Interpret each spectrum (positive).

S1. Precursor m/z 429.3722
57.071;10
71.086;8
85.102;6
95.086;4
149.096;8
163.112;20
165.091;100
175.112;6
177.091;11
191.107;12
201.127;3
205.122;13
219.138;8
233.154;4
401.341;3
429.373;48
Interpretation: The ion is C29H49O2+. Class: Prenol lipids. Confidence 0.99. Retention 21.2 min.
Annotated peaks: 429.373: precursor | 219.138: C14H19O2+ | 205.122: C13H17O2+ | 191.107: C12H15O2+ | 177.091: C11H13O2+ | 175.112: C12H15O+ | 165.091: C10H13O2+ | 163.112: C11H15O+ | 149.096: C10H13O+ | 85.102: C6H13+ | 71.086: C5H11+ | 57.071: C4H9+

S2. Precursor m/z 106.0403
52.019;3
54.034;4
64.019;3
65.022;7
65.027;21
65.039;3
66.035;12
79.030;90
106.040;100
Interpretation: Ion formula probably C5H4N3+. Confidence 0.79. Retention 21.6 min.
Annotated peaks: 106.040: precursor | 79.030: C4H3N2+ (loss of HCN) | 66.035: C4H4N+ (loss of CN2) | 65.027: C4H3N+•

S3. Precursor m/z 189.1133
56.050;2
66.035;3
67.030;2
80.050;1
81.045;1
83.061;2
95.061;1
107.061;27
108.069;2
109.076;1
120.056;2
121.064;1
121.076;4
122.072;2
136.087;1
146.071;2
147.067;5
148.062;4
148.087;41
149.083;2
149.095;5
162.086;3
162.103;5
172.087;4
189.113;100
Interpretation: The ion is C10H13N4+. Confidence 0.99. Retention 21.6 min.
Annotated peaks: 189.113: precursor | 172.087: C10H10N3+ (loss of NH3) | 162.103: C9H12N3+ (loss of HCN) | 149.095: C8H11N3+• | 149.083: C7H9N4+ (loss of C3H4) | 148.087: C8H10N3+ (loss of C2H3N) | 147.067: C7H7N4+ (loss of C3H6) | 146.071: C8H8N3+ (loss of C2H5N) | 122.072: C6H8N3+ (loss of C4H5N) | 121.076: C7H9N2+ (loss of C3H4N2) | 120.056: C6H6N3+ (loss of C4H7N) | 107.061: C6H7N2+ (loss of C4H6N2) | 67.030: C3H3N2+ (loss of C7H10N2) | 66.035: C4H4N+ (loss of C6H9N3) | 56.050: C3H6N+ (loss of C7H7N3)

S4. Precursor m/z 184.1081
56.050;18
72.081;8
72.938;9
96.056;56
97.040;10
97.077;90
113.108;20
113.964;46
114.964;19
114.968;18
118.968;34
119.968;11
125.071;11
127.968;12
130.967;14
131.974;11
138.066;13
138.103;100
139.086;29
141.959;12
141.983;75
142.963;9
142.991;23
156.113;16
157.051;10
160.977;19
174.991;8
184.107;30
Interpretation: Likely formula C8H13N3O2 ([M+H]+, ion C8H14N3O2+). Confidence 0.90. Retention 21.7 min.
Annotated peaks: 184.107: precursor | 156.113: C7H14N3O+ (loss of CO) | 139.086: C7H11N2O+ (loss of CH3NO) | 138.103: C7H12N3+ (loss of CH2O2) | 138.066: C6H8N3O+ (loss of C2H6O) | 125.071: C6H9N2O+ (loss of C2H5NO) | 113.108: C6H13N2+ (loss of C2HNO2) | 97.077: C5H9N2+ (loss of C3H5NO2) | 97.040: C4H5N2O+ (loss of C4H9NO) | 96.056: C4H6N3+ (loss of C4H8O2) | 72.081: C4H10N+ (loss of C4H4N2O2) | 56.050: C3H6N+ (loss of C5H8N2O2)

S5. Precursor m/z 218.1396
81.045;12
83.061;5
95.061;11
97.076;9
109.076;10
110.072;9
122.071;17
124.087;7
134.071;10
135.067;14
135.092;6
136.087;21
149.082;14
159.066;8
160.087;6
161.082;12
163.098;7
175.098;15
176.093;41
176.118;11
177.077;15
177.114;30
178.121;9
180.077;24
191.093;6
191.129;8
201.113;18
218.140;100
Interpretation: The ion is C11H16N5+. Another ion of the same compound would help confirm this. Confidence 0.98. Retention 21.9 min.
Annotated peaks: 218.140: precursor | 201.113: C11H13N4+ (loss of NH3) | 191.129: C10H15N4+ (loss of HCN) | 178.121: C9H14N4+• | 176.118: C10H14N3+ (loss of CH2N2) | 176.093: C8H10N5+ (loss of C3H6) | 175.098: C9H11N4+ (loss of C2H5N) | 163.098: C8H11N4+ (loss of C3H5N) | 161.082: C8H9N4+ (loss of C3H7N) | 160.087: C9H10N3+ (loss of C2H6N2) | 159.066: C8H7N4+ (loss of C3H9N) | 149.082: C7H9N4+ (loss of C4H7N) | 136.087: C7H10N3+ (loss of C4H6N2) | 135.092: C8H11N2+ (loss of C3H5N3) | 135.067: C6H7N4+ (loss of C5H9N) | 134.071: C7H8N3+ (loss of C4H8N2) | 124.087: C6H10N3+ (loss of C5H6N2) | 122.071: C6H8N3+ (loss of C5H8N2) | 110.072: C5H8N3+ (loss of C6H8N2) | 109.076: C6H9N2+ (loss of C5H7N3) | 97.076: C5H9N2+ (loss of C6H7N3) | 95.061: C5H7N2+ (loss of C6H9N3) | 83.061: C4H7N2+ (loss of C7H9N3) | 81.045: C4H5N2+ (loss of C7H11N3)

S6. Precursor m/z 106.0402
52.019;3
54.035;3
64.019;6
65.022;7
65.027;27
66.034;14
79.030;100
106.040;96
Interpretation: Ion formula probably C5H4N3+. Confidence 0.79. Retention 22.1 min.
Annotated peaks: 106.040: precursor | 79.030: C4H3N2+ (loss of HCN) | 66.034: C4H4N+ (loss of CN2) | 65.027: C4H3N+• | 64.019: C4H2N+ (loss of CH2N2)

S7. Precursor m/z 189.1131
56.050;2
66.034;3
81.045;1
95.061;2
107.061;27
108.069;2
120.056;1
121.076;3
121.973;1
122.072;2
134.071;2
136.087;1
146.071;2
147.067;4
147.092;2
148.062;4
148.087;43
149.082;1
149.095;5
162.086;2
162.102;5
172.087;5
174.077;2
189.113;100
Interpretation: The ion is C10H13N4+. Confidence 0.99. Retention 22.2 min.
Annotated peaks: 189.113: precursor | 172.087: C10H10N3+ (loss of NH3) | 162.102: C9H12N3+ (loss of HCN) | 149.095: C8H11N3+• | 148.087: C8H10N3+ (loss of C2H3N) | 147.092: C9H11N2+ (loss of CH2N2) | 147.067: C7H7N4+ (loss of C3H6) | 146.071: C8H8N3+ (loss of C2H5N) | 121.076: C7H9N2+ (loss of C3H4N2) | 107.061: C6H7N2+ (loss of C4H6N2) | 66.034: C4H4N+ (loss of C6H9N3) | 56.050: C3H6N+ (loss of C7H7N3)

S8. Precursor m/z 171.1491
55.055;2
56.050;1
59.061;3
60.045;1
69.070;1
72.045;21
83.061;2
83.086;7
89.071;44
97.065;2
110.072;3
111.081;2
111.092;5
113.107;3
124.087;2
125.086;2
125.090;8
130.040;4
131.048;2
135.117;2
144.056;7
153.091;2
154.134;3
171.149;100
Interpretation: Likely formula C9H18N2O ([M+H]+, ion C9H19N2O+). Confidence 0.98. Retention 22.6 min.
Annotated peaks: 171.149: precursor | 113.107: C6H13N2+ (loss of C3H6O) | 111.092: C6H11N2+ (loss of C3H8O) | 97.065: C6H9O+ (loss of C3H10N2) | 89.071: C3H9N2O+ (loss of C6H10) | 83.086: C6H11+ (loss of C3H8N2O) | 83.061: C4H7N2+ (loss of C5H12O) | 72.045: C3H6NO+ (loss of C6H13N) | 59.061: C2H7N2+ (loss of C7H12O) | 55.055: C4H7+ (loss of C5H12N2O)

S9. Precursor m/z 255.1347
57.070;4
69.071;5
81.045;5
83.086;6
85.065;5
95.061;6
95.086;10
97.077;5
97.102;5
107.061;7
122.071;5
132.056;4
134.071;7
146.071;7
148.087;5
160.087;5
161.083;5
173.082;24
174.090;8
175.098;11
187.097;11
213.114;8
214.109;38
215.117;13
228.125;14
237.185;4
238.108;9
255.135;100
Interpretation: The ion is C13H15N6+. Another ion of the same compound would help confirm this. Confidence 0.90. Retention 22.6 min.
Annotated peaks: 255.135: precursor | 228.125: C12H14N5+ (loss of HCN) | 215.117: C11H13N5+• | 214.109: C11H12N5+ (loss of C2H3N) | 213.114: C12H13N4+ (loss of CH2N2) | 187.097: C10H11N4+ (loss of C3H4N2) | 175.098: C9H11N4+ (loss of C4H4N2) | 174.090: C9H10N4+• | 173.082: C9H9N4+ (loss of C4H6N2) | 161.083: C8H9N4+ (loss of C5H6N2) | 160.087: C9H10N3+ (loss of C4H5N3) | 148.087: C8H10N3+ (loss of C5H5N3) | 146.071: C8H8N3+ (loss of C5H7N3) | 134.071: C7H8N3+ (loss of C6H7N3) | 132.056: C7H6N3+ (loss of C6H9N3) | 122.071: C6H8N3+ (loss of C7H7N3) | 107.061: C6H7N2+ (loss of C7H8N4) | 97.077: C5H9N2+ (loss of C8H6N4) | 95.086: C7H11+ (loss of C6H4N6) | 95.061: C5H7N2+ (loss of C8H8N4) | 83.086: C6H11+ (loss of C7H4N6) | 81.045: C4H5N2+ (loss of C9H10N4) | 69.071: C5H9+ (loss of C8H6N6) | 57.070: C4H9+ (loss of C9H6N6)

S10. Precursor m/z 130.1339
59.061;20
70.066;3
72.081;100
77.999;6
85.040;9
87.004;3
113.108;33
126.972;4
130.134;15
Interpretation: Likely formula C6H15N3 ([M+H]+, ion C6H16N3+). Confidence 0.96. Retention 23.6 min.
Annotated peaks: 130.134: precursor | 113.108: C6H13N2+ (loss of NH3) | 72.081: C4H10N+ (loss of C2H6N2) | 59.061: C2H7N2+ (loss of C4H9N)

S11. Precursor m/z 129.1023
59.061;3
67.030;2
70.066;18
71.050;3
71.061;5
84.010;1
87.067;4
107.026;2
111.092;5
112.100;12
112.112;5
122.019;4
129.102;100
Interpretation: The ion is C6H13N2O+. Confidence 1.00. Retention 23.6 min.
Annotated peaks: 129.102: precursor | 111.092: C6H11N2+ (loss of H2O) | 71.061: C3H7N2+ (loss of C3H6O) | 71.050: C4H7O+ (loss of C2H6N2) | 70.066: C4H8N+ (loss of C2H5NO) | 67.030: C3H3N2+ (loss of C3H10O) | 59.061: C2H7N2+ (loss of C4H6O)

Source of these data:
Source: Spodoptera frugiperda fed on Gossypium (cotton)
Acquired on: Q Exactive
Preparation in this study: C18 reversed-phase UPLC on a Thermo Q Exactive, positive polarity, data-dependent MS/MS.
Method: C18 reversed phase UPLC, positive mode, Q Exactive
Material: larval midgut content
Project: Massive Cotton pos gutcontent faeces
